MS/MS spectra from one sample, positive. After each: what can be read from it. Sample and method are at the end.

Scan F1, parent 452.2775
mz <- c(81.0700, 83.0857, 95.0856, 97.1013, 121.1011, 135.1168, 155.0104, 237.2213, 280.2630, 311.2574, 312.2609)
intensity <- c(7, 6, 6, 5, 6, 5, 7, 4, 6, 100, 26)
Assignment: Level 3: LPE 16:1 | C21H42NO7P | [M+H]+. Eluted at 5.0 min.
Annotated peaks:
- m/z 311.2574 C19H35O3+
- m/z 280.2630 C18H34NO+
- m/z 155.0104 C3H8O5P+
- m/z 135.1168 C10H15+
- m/z 121.1011 C9H13+
- m/z 97.1013 C7H13+
- m/z 95.0856 C7H11+
- m/z 83.0857 C6H11+
- m/z 81.0700 C6H9+

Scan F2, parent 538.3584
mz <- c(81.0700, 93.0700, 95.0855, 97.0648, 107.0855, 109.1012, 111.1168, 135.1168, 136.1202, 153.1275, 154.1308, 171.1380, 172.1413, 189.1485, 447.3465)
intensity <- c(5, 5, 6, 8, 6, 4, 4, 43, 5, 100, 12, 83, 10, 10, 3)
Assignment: Likely formula C26H48O10 ([M+NH4]+, ion C26H52NO10+). Estimated probability 0.99. Eluted at 5.1 min.
Annotated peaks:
- m/z 189.1485 C10H21O3+
- m/z 171.1380 C10H19O2+
- m/z 153.1275 C10H17O+
- m/z 135.1168 C10H15+
- m/z 107.0855 C8H11+
- m/z 97.0648 C6H9O+
- m/z 95.0855 C7H11+
- m/z 93.0700 C7H9+
- m/z 81.0700 C6H9+

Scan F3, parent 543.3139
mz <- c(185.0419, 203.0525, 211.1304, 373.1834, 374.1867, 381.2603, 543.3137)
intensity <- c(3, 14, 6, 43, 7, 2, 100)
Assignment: Likely formula C26H48O10 ([M+Na]+, ion C26H48NaO10+). Estimated probability 1.00. Eluted at 5.1 min.
Ranked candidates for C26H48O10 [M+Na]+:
- CCCCCCCC(CC(=O)O)OC(=O)CC(CCCCCCC)OC1OC(CO)C(O)C(O)C1O (in silico) 18%
- something else 82%
Annotated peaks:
- m/z 543.3137 precursor
- m/z 381.2603 C20H38NaO5+
- m/z 373.1834 C16H30NaO8+
- m/z 211.1304 C10H20NaO3+
- m/z 203.0525 C6H12NaO6+
- m/z 185.0419 C6H10NaO5+

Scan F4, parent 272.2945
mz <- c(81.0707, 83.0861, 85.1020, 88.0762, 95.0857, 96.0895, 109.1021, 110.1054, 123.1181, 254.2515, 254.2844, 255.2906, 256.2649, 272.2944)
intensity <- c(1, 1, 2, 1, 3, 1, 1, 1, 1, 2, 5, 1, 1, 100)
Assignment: Likely formula C17H37NO ([M+H]+, ion C17H38NO+). Estimated probability 0.80. Eluted at 5.1 min.
Annotated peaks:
- m/z 272.2944 precursor
- m/z 256.2649 C16H34NO+
- m/z 254.2844 C17H36N+
- m/z 109.1021 C8H13+
- m/z 95.0857 C7H11+
- m/z 88.0762 C4H10NO+
- m/z 85.1020 C6H13+
- m/z 83.0861 C6H11+
- m/z 81.0707 C6H9+

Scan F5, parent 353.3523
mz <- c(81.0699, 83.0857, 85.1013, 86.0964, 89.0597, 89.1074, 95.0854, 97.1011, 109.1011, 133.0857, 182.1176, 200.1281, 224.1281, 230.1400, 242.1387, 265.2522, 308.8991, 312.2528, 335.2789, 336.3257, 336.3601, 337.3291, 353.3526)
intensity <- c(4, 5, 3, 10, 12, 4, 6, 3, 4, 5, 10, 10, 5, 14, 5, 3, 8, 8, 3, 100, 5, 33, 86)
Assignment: Likely formula C22H44N2O ([M+H]+, ion C22H45N2O+). Estimated probability 0.96. Eluted at 5.2 min.
Annotated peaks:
- m/z 353.3526 precursor
- m/z 336.3257 C22H42NO+
- m/z 109.1011 C8H13+
- m/z 95.0854 C7H11+
- m/z 86.0964 C5H12N+
- m/z 83.0857 C6H11+

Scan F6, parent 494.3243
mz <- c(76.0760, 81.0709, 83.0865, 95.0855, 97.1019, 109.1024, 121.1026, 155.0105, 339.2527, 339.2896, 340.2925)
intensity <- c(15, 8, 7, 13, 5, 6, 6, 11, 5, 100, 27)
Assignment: Likely formula C24H48NO7P ([M+H]+, ion C24H49NO7P+). Estimated probability 0.95. Eluted at 5.2 min.
Ranked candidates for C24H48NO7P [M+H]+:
- CCCCCCCCC=CCCCCCCCC(=O)OCC(O)COP(=O)(O)OCCNC (in silico) 14%
- CCCCCCCCC=CCCCCCCCC(=O)OC(CO)COP(=O)(O)OCCNC (in silico) 8%
- something else 78%
Annotated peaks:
- m/z 339.2896 C21H39O3+
- m/z 339.2527 C20H35O4+
- m/z 155.0105 C3H8O5P+
- m/z 97.1019 C7H13+
- m/z 95.0855 C7H11+
- m/z 83.0865 C6H11+
- m/z 81.0709 C6H9+
- m/z 76.0760 C3H10NO+

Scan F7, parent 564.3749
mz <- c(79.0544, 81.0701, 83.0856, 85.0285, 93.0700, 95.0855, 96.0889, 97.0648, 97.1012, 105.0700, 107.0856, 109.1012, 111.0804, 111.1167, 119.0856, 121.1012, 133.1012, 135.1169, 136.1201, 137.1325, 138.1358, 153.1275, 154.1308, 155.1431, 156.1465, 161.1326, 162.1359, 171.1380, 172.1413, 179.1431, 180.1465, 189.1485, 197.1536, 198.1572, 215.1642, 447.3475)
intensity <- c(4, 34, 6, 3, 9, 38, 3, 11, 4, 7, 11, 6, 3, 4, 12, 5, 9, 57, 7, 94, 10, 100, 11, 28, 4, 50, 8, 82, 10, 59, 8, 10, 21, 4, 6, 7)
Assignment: Likely formula C28H50O10 ([M+NH4]+, ion C28H54NO10+). Class: Fatty Acyls. Estimated probability 0.99. Eluted at 5.2 min.
Annotated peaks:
- m/z 215.1642 C12H23O3+
- m/z 197.1536 C12H21O2+
- m/z 189.1485 C10H21O3+
- m/z 179.1431 C12H19O+
- m/z 171.1380 C10H19O2+
- m/z 161.1326 C12H17+
- m/z 155.1431 C10H19O+
- m/z 153.1275 C10H17O+
- m/z 137.1325 C10H17+
- m/z 135.1169 C10H15+
- m/z 133.1012 C10H13+
- m/z 121.1012 C9H13+
- m/z 119.0856 C9H11+
- m/z 111.1167 C8H15+
- m/z 109.1012 C8H13+
- m/z 107.0856 C8H11+
- m/z 105.0700 C8H9+
- m/z 97.0648 C6H9O+
- m/z 95.0855 C7H11+
- m/z 93.0700 C7H9+
- m/z 83.0856 C6H11+
- m/z 81.0701 C6H9+
- m/z 79.0544 C6H7+

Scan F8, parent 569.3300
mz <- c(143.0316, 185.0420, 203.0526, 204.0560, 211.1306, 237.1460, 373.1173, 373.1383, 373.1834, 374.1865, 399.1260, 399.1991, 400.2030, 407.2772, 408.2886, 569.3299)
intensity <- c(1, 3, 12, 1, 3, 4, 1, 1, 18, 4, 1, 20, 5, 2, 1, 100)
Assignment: Likely formula C28H50O10 ([M+Na]+, ion C28H50NaO10+). Estimated probability 1.00. Eluted at 5.2 min.
Annotated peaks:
- m/z 569.3299 precursor
- m/z 407.2772 C22H40NaO5+
- m/z 399.1991 C18H32NaO8+
- m/z 373.1834 C16H30NaO8+
- m/z 237.1460 C12H22NaO3+
- m/z 211.1306 C10H20NaO3+
- m/z 203.0526 C6H12NaO6+
- m/z 185.0420 C6H10NaO5+
- m/z 143.0316 C4H8NaO4+

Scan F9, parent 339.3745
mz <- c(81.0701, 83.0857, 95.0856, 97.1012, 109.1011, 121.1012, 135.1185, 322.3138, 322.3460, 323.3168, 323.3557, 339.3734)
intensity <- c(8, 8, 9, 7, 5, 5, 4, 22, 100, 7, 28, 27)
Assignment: Likely formula C22H46N2 ([M+H]+, ion C22H47N2+). Class: Organonitrogen compounds. Estimated probability 0.93. Eluted at 5.3 min.
Ranked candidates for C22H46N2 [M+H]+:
- N'-[(Z)-octadec-9-enyl]butane-1,4-diamine, CCCCCCCCC=CCCCCCCCCNCCCCN 46%
- CCCCCCCCC=CCCCCCCCCCNCCCN (in silico) 4%
- something else 50%
Annotated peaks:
- m/z 339.3734 precursor
- m/z 322.3460 C22H44N+
- m/z 121.1012 C9H13+
- m/z 109.1011 C8H13+
- m/z 97.1012 C7H13+
- m/z 95.0856 C7H11+
- m/z 83.0857 C6H11+
- m/z 81.0701 C6H9+

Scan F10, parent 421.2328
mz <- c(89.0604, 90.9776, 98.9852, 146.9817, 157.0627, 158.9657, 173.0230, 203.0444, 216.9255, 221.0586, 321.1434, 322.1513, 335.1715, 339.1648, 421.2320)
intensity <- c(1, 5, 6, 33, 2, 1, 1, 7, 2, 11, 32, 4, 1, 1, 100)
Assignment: Likely formula C18H39O7P ([M+Na]+, ion C18H39NaO7P+). Estimated probability 0.97. Eluted at 5.3 min.
Ranked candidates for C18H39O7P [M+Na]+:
- Tri(butoxyethyl)phosphate, CCCCOCCOP(=O)(OCCOCCCC)OCCOCCCC 17%
- something else 83%
Annotated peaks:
- m/z 421.2320 precursor
- m/z 321.1434 C12H27NaO6P+
- m/z 203.0444 C6H13NaO4P+
- m/z 146.9817 C2H5NaO4P+

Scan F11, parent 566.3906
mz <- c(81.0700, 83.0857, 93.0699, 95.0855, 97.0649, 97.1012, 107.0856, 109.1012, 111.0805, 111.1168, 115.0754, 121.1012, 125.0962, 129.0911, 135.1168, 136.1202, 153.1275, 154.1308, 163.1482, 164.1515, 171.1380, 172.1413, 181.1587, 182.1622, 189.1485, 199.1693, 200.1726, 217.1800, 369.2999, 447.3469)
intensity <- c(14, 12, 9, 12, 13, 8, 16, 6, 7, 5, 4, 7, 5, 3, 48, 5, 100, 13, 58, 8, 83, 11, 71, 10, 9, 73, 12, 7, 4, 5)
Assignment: Likely formula C28H52O10 ([M+NH4]+, ion C28H56NO10+). Estimated probability 1.00. Eluted at 5.3 min.
Ranked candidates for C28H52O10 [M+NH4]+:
- CCCCCCCCCC(CC(=O)O)OC(=O)CC(CCCCCCC)OC1OC(CO)C(O)C(O)C1O (in silico) 9%
- CCCCCCCCCC(CC(=O)OC(CCCCCCC)CC(=O)O)OC1OC(CO)C(O)C(O)C1O (in silico) 6%
- something else 85%
Annotated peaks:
- m/z 369.2999 C22H41O4+
- m/z 217.1800 C12H25O3+
- m/z 199.1693 C12H23O2+
- m/z 189.1485 C10H21O3+
- m/z 181.1587 C12H21O+
- m/z 171.1380 C10H19O2+
- m/z 163.1482 C12H19+
- m/z 153.1275 C10H17O+
- m/z 135.1168 C10H15+
- m/z 125.0962 C8H13O+
- m/z 121.1012 C9H13+
- m/z 115.0754 C6H11O2+
- m/z 111.1168 C8H15+
- m/z 111.0805 C7H11O+
- m/z 109.1012 C8H13+
- m/z 107.0856 C8H11+
- m/z 97.1012 C7H13+
- m/z 97.0649 C6H9O+
- m/z 95.0855 C7H11+
- m/z 93.0699 C7H9+
- m/z 83.0857 C6H11+
- m/z 81.0700 C6H9+

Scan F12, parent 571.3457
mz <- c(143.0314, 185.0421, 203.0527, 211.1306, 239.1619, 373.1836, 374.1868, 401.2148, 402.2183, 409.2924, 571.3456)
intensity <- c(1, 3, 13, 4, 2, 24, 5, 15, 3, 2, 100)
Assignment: Likely formula C28H52O10 ([M+Na]+, ion C28H52NaO10+). Estimated probability 0.99. Eluted at 5.3 min.
Ranked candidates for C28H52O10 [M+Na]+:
- CCCCCCCCCC(CC(=O)O)OC(=O)CC(CCCCCCC)OC1OC(CO)C(O)C(O)C1O (in silico) 13%
- CCCCCCCCCC(CC(=O)OC(CCCCCCC)CC(=O)O)OC1OC(CO)C(O)C(O)C1O (in silico) 6%
- something else 81%
Annotated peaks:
- m/z 571.3456 precursor
- m/z 409.2924 C22H42NaO5+
- m/z 401.2148 C18H34NaO8+
- m/z 373.1836 C16H30NaO8+
- m/z 239.1619 C12H24NaO3+
- m/z 211.1306 C10H20NaO3+
- m/z 203.0527 C6H12NaO6+
- m/z 185.0421 C6H10NaO5+
- m/z 143.0314 C4H8NaO4+

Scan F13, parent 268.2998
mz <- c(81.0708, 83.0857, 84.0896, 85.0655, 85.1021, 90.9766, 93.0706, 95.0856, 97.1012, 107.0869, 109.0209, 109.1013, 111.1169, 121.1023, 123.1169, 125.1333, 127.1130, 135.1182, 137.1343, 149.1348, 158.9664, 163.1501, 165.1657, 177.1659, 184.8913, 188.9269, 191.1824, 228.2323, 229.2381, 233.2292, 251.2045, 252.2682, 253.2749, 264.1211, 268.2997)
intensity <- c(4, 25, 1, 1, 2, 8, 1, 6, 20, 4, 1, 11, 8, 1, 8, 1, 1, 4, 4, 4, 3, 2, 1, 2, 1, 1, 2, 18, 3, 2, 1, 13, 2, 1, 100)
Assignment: The ion is C18H38N+. Estimated probability 0.99. Eluted at 5.3 min.
Ranked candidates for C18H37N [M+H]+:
- Oleylamine, CCCCCCCCC=CCCCCCCCCN 25%
- something else 75%
Annotated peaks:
- m/z 268.2997 precursor
- m/z 252.2682 C17H34N+
- m/z 125.1333 C9H17+
- m/z 123.1169 C9H15+
- m/z 111.1169 C8H15+
- m/z 109.1013 C8H13+
- m/z 97.1012 C7H13+
- m/z 95.0856 C7H11+
- m/z 85.1021 C6H13+
- m/z 83.0857 C6H11+
- m/z 81.0708 C6H9+

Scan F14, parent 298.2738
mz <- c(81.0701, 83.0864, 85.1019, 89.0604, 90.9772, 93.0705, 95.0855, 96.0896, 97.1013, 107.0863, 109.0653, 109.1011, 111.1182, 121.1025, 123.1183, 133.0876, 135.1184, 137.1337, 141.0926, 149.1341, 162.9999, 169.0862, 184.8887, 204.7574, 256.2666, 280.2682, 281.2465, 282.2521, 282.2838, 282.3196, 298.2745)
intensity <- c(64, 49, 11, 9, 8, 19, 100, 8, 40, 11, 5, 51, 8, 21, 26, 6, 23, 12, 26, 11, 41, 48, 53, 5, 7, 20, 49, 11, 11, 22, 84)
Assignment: The ion is C18H36NO2+. Estimated probability 1.00. Eluted at 5.4 min.
Annotated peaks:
- m/z 298.2745 precursor
- m/z 281.2465 C18H33O2+
- m/z 109.1011 C8H13+
- m/z 109.0653 C7H9O+
- m/z 107.0863 C8H11+
- m/z 97.1013 C7H13+
- m/z 95.0855 C7H11+
- m/z 93.0705 C7H9+
- m/z 85.1019 C6H13+
- m/z 83.0864 C6H11+
- m/z 81.0701 C6H9+

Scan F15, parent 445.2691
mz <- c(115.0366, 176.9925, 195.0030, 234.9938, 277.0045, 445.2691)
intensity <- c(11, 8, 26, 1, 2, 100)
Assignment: Likely formula C21H43O6P ([M+Na]+, ion C21H43NaO6P+). Estimated probability 0.96. Eluted at 5.4 min.
Ranked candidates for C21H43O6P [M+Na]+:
- 2,3-dihydroxypropyl [(Z)-octadec-9-enyl] hydrogen phosphate, CCCCCCCCC=CCCCCCCCCOP(=O)(O)OCC(O)CO 45%
- something else 55%
Annotated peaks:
- m/z 445.2691 precursor
- m/z 195.0030 C3H9NaO6P+
- m/z 176.9925 C3H7NaO5P+
- m/z 115.0366 C3H8NaO3+

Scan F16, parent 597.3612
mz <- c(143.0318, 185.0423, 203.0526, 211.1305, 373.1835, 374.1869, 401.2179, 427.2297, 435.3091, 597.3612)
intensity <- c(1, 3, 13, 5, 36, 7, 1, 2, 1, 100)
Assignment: Likely formula C30H54O10 ([M+Na]+, ion C30H54NaO10+). Estimated probability 0.96. Eluted at 5.4 min.
Ranked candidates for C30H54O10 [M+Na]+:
- CCCCCCCCCCCC(=CC(=O)O)OC(=O)CC(CCCCCCC)OC1OC(CO)C(O)C(O)C1O (in silico) 14%
- something else 86%
Annotated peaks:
- m/z 597.3612 precursor
- m/z 427.2297 C20H36NaO8+
- m/z 373.1835 C16H30NaO8+
- m/z 211.1305 C10H20NaO3+
- m/z 203.0526 C6H12NaO6+
- m/z 185.0423 C6H10NaO5+

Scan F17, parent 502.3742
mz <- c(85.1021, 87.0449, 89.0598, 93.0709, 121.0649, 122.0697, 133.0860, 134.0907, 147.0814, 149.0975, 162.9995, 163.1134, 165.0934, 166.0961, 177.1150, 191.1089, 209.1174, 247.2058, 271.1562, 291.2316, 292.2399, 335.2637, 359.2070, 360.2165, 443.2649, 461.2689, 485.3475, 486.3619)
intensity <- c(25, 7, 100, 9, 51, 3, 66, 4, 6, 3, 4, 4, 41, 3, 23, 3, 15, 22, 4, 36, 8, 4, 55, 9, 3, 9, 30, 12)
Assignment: The ion is C27H52NO7+. Estimated probability 1.00. Eluted at 5.4 min.
Annotated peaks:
- m/z 485.3475 C27H49O7+
- m/z 359.2070 C18H31O7+
- m/z 247.2058 C17H27O+
- m/z 209.1174 C12H17O3+
- m/z 147.0814 C10H11O+
- m/z 121.0649 C8H9O+
- m/z 93.0709 C7H9+
- m/z 87.0449 C4H7O2+
- m/z 85.1021 C6H13+

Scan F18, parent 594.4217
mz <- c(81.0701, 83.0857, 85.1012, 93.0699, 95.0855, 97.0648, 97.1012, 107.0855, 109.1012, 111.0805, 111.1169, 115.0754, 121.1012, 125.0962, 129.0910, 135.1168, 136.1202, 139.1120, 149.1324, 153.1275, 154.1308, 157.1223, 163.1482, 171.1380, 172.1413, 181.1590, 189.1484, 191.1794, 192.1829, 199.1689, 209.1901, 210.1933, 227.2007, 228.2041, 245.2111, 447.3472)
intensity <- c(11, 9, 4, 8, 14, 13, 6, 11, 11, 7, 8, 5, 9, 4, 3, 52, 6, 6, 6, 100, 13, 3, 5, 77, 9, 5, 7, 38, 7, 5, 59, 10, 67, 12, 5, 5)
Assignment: Likely formula C30H56O10 ([M+NH4]+, ion C30H60NO10+). Class: Fatty Acyls. Estimated probability 1.00. Eluted at 5.5 min.
Ranked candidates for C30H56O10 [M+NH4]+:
- CCCCCCCCCCCC(CC(=O)OC(CCCCCCC)CC(=O)O)OC1OC(CO)C(O)C(O)C1O 14%
- CCCCCCCCCCCC(CC(=O)O)OC(=O)CC(CCCCCCC)OC1OC(CO)C(O)C(O)C1O (in silico) 6%
- CCCCCCCCCCCC(O)CC(=O)OC(CCCCCCC)CC(=O)OC1OC(CO)C(O)C(O)C1O 4%
- something else 76%
Annotated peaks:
- m/z 447.3472 C28H47O4+
- m/z 245.2111 C14H29O3+
- m/z 227.2007 C14H27O2+
- m/z 209.1901 C14H25O+
- m/z 199.1689 C12H23O2+
- m/z 191.1794 C14H23+
- m/z 189.1484 C10H21O3+
- m/z 181.1590 C12H21O+
- m/z 171.1380 C10H19O2+
- m/z 163.1482 C12H19+
- m/z 153.1275 C10H17O+
- m/z 149.1324 C11H17+
- m/z 139.1120 C9H15O+
- m/z 135.1168 C10H15+
- m/z 125.0962 C8H13O+
- m/z 121.1012 C9H13+
- m/z 115.0754 C6H11O2+
- m/z 111.1169 C8H15+
- m/z 111.0805 C7H11O+
- m/z 109.1012 C8H13+
- m/z 107.0855 C8H11+
- m/z 97.1012 C7H13+
- m/z 97.0648 C6H9O+
- m/z 95.0855 C7H11+
- m/z 93.0699 C7H9+
- m/z 83.0857 C6H11+
- m/z 81.0701 C6H9+

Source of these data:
Sample origin: Zea mays with Bacillus subtilis
Mass spectrometer: Q-Exactive
Preparation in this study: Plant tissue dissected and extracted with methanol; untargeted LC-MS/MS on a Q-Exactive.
Run details: treatment: Bacillus subtilis inoculation; extract: methanol; material: corn plant tissue
Data set: Corn-Bacillus Interaction V
Repository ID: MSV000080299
